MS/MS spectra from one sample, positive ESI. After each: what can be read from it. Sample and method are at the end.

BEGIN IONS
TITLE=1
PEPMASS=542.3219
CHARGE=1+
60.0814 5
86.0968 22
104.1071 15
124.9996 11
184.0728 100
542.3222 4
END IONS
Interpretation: Fragments are those of a lysophosphatidylcholine. Mass fits LPC 20:5, C28H48NO7P, as [M+H]+. Retention time: 223 s. Collision energy 35.
Peaks:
- m/z 542.3222 C28H49NO7P+ precursor
- m/z 184.0728 C5H15NO4P+
- m/z 124.9996 C2H6O4P+
- m/z 104.1071 C5H14NO+
- m/z 86.0968 C5H12N+
- m/z 60.0814 C3H10N+

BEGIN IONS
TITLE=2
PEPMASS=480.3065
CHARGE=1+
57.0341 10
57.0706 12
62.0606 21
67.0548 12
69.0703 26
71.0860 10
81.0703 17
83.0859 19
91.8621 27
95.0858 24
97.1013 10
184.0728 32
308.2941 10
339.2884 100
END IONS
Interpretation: Composition C23H47NO7P+; not identified further. Retention time: 225 s. Collision energy 35.
Peaks:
- m/z 339.2884 C21H39O3+ loss of C2H8NO4P
- m/z 308.2941 C20H38NO+ loss of C3H9O6P
- m/z 184.0728 C5H15NO4P+
- m/z 97.1013 C7H13+
- m/z 95.0858 C7H11+
- m/z 83.0859 C6H11+
- m/z 81.0703 C6H9+
- m/z 71.0860 C5H11+
- m/z 69.0703 C5H9+
- m/z 67.0548 C5H7+
- m/z 62.0606 C2H8NO+
- m/z 57.0706 C4H9+
- m/z 57.0341 C3H5O+

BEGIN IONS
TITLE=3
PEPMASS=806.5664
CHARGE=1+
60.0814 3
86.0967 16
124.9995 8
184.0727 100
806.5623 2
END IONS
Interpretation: Lipid: PC 38:6 (C46H80NO8P, [M+H]+). Retention time: 226 s. Collision energy 35.
Peaks:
- m/z 806.5623 C46H81NO8P+ precursor
- m/z 184.0727 C5H15NO4P+
- m/z 124.9995 C2H6O4P+
- m/z 86.0967 C5H12N+

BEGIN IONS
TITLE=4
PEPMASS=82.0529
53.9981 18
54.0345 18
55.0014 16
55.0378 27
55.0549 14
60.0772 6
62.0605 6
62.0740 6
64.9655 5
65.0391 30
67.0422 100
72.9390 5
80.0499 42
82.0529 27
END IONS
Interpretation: Unassigned. Retention time: 227 s. Collision energy 35.

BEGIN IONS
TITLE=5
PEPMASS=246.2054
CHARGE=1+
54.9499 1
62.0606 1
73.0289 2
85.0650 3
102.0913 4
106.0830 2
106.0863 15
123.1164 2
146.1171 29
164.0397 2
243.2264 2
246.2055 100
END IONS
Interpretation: Composition C13H28NO3+; not identified further. Retention time: 230 s. Collision energy 35.
Peaks:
- m/z 246.2055 C13H28NO3+ precursor
- m/z 146.1171 C7H16NO2+ loss of C6H12O
- m/z 123.1164 C9H15+ loss of C4H13NO3
- m/z 106.0863 C4H12NO2+ loss of C9H16O
- m/z 102.0913 C5H12NO+ loss of C8H16O2
- m/z 85.0650 C5H9O+ loss of C8H19NO2
- m/z 73.0289 C3H5O2+ loss of C10H23NO
- m/z 62.0606 C2H8NO+ loss of C11H20O2
Structure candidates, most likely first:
- 0.15 CC1(C)CC(O)CC(C)(C)N1CCOCCO as [M+H]+ (in silico)
- 0.11 CC(C)(O)CON1C(C)(C)CC(O)CC1(C)C as [M+H]+
- 0.07 CC1(C)CC(O)CC(C)(C)[N+]1(CCO)CCO as [M]+
- 0.67 none of these

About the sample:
Acquired on: Thermo Q Exactive Orbitrap
Run type: pooled QC
Sample metadata: chromatography: HILIC; Thermo Accucore Amide HILIC (150 x 2.1mm, 2.6um); material: Eye tissue
Dataset: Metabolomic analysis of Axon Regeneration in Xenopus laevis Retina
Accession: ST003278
